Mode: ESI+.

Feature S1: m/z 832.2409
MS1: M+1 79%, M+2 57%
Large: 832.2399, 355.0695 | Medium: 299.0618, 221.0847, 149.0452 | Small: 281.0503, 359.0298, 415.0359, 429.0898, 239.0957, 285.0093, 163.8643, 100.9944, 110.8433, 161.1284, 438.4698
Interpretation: Not annotated. Elutes at 23.6 min. Collision energy 21.

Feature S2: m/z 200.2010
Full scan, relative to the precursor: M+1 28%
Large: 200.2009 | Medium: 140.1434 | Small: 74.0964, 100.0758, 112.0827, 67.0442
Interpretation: Composition C12H26NO+; not identified further. Elutes at 24.1 min. Collision energy 21.
Fragment ions: m/z 74.0964 C4H12N+ | m/z 100.0758 C5H10NO+ | m/z 140.1434 C9H18N+ | m/z 200.2009 C12H26NO+ precursor

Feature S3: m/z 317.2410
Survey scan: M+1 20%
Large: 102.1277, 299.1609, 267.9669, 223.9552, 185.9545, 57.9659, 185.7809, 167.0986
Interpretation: Unassigned. Elutes at 24.4 min. Collision energy 21.

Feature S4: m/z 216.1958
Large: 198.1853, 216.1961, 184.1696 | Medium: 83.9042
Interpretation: Composition C12H26NO2+; not identified further. Elutes at 23.3 min. Collision energy 21.
Fragment ions: m/z 184.1696 C11H22NO+ | m/z 198.1853 C12H24NO+ | m/z 216.1961 C12H26NO2+ precursor

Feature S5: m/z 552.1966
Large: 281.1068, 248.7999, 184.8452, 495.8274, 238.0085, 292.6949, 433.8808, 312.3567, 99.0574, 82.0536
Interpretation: Unassigned. Elutes at 23.6 min. Collision energy 21.

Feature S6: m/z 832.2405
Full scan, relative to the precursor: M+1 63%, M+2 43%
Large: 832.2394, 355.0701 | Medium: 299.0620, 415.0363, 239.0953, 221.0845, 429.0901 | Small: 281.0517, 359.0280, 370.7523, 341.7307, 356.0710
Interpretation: Unknown. Elutes at 24.0 min. Collision energy 21.

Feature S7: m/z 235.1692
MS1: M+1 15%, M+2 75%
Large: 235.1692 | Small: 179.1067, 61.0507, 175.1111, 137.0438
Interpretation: Composition C15H23O2+; not identified further. Elutes at 24.0 min. Collision energy 21.
Fragment ions: m/z 175.1111 C12H15O+ | m/z 179.1067 C11H15O2+ | m/z 235.1692 C15H23O2+ precursor

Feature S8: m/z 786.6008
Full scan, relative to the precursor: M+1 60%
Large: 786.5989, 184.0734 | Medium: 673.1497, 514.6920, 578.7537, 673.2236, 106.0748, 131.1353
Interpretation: PC 36:2, C44H84NO8P, [M+H]+; phosphatidylcholine by its class-specific fragments. Elutes at 24.1 min. Collision energy 21.
Fragment ions: m/z 184.0734 C5H15NO4P+ | m/z 786.5989 C44H85NO8P+ precursor

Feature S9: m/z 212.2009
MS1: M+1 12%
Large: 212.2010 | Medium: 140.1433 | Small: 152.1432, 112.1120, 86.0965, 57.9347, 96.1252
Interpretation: Composition C13H26NO+; not identified further. Elutes at 23.0 min. Collision energy 21.
Fragment ions: m/z 86.0965 C5H12N+ | m/z 112.1120 C7H14N+ | m/z 140.1433 C9H18N+ | m/z 152.1432 C10H18N+ | m/z 212.2010 C13H26NO+ precursor

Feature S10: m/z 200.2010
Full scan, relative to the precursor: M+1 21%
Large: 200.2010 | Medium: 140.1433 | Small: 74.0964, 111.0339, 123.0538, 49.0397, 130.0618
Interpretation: Composition C12H26NO+; not identified further. Elutes at 23.1 min. Collision energy 21.
Fragment ions: m/z 74.0964 C4H12N+ | m/z 140.1433 C9H18N+ | m/z 200.2010 C12H26NO+ precursor

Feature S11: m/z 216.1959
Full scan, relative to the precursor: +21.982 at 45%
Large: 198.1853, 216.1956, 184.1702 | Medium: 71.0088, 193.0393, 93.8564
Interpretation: Composition C12H26NO2+; not identified further. Elutes at 24.2 min. Collision energy 21.
Fragment ions: m/z 184.1702 C11H22NO+ | m/z 198.1853 C12H24NO+ | m/z 216.1956 C12H26NO2+ precursor

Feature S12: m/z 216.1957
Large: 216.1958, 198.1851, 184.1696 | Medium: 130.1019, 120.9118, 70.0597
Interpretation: Composition C12H26NO2+; not identified further. Elutes at 23.0 min. Collision energy 21.
Fragment ions: m/z 184.1696 C11H22NO+ | m/z 198.1851 C12H24NO+ | m/z 216.1958 C12H26NO2+ precursor

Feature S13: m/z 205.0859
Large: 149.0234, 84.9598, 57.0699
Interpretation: Composition C12H13O3+; not identified further. Elutes at 23.9 min. Collision energy 21.
Candidates, with the chance of each: Monobutyl phthalate, CCCCOC(=O)c1ccccc1C(=O)O as [M+H-H2O]+: 30% | c1ccc2c(c1)C1OC1COCC1OC21 as [M+H]+: 3% | something else: 67%
Fragment ions: m/z 57.0699 C4H9+ | m/z 149.0234 C8H5O3+

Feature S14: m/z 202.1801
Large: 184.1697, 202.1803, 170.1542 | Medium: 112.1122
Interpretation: Likely formula C11H23NO2 ([M+H]+, ion C11H24NO2+). Elutes at 23.4 min. Collision energy 21.
Candidates for C11H23NO2 [M+H]+, with the chance of each: 11-aminoundecanoicacid, NCCCCCCCCCCC(=O)O: 11% | something else: 89%
Fragment ions: m/z 112.1122 C7H14N+ | m/z 170.1542 C10H20NO+ | m/z 184.1697 C11H22NO+ | m/z 202.1803 C11H24NO2+ precursor

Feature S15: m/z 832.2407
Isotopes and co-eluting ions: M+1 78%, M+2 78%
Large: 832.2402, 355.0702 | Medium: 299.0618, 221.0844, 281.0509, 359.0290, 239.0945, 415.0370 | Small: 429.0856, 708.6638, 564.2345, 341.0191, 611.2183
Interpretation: No annotation. Elutes at 24.4 min. Collision energy 21.

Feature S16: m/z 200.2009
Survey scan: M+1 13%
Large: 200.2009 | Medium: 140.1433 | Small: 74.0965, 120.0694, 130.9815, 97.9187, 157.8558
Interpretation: Composition C12H26NO+; not identified further. Elutes at 23.6 min. Collision energy 21.
Fragment ions: m/z 74.0965 C4H12N+ | m/z 140.1433 C9H18N+ | m/z 200.2009 C12H26NO+ precursor

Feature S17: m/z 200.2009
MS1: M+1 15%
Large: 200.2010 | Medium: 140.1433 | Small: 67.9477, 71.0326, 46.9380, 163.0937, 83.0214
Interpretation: Likely formula C12H25NO ([M+H]+, ion C12H26NO+). Elutes at 24.0 min. Collision energy 21.
Fragment ions: m/z 140.1433 C9H18N+ | m/z 200.2010 C12H26NO+ precursor

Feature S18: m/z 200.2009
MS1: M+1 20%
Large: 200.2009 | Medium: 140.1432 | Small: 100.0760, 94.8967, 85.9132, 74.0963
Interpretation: Composition C12H26NO+; not identified further. Elutes at 23.7 min. Collision energy 21.
Fragment ions: m/z 74.0963 C4H12N+ | m/z 100.0760 C5H10NO+ | m/z 140.1432 C9H18N+ | m/z 200.2009 C12H26NO+ precursor

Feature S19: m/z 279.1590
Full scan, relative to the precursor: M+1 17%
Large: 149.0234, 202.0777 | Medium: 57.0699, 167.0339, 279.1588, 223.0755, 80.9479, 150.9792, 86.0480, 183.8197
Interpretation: Likely formula C16H22O4 ([M+H]+, ion C16H23O4+). Class: Benzene and substituted derivatives. Elutes at 23.9 min. Collision energy 21.
Candidates for C16H22O4 [M+H]+, with the chance of each: Octyl hydrogen phthalate, CCCCCCCCOC(=O)c1ccccc1C(=O)O: 30% | Diisobutyl phthalate, CC(C)COC(=O)c1ccccc1C(=O)OCC(C)C: 7% | something else: 63%
Fragment ions: m/z 57.0699 C4H9+ | m/z 149.0234 C8H5O3+ | m/z 167.0339 C8H7O4+ | m/z 279.1588 C16H23O4+ precursor

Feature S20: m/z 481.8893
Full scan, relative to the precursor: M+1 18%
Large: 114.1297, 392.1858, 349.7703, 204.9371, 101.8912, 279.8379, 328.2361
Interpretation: No confident match or formula. Elutes at 24.4 min. Collision energy 21.

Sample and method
Source: Homo sapiens; human cytomegalovirus
Acquired on: Thermo Orbitrap Exploris 240
Material: cultured primary fibroblast cells
Method: positive mode, reversed phase C18
Time: 72 hours post infection
Dose: 100 ug/mL
Treatment: HCMV infection with phosphonoacetic acid
Strain: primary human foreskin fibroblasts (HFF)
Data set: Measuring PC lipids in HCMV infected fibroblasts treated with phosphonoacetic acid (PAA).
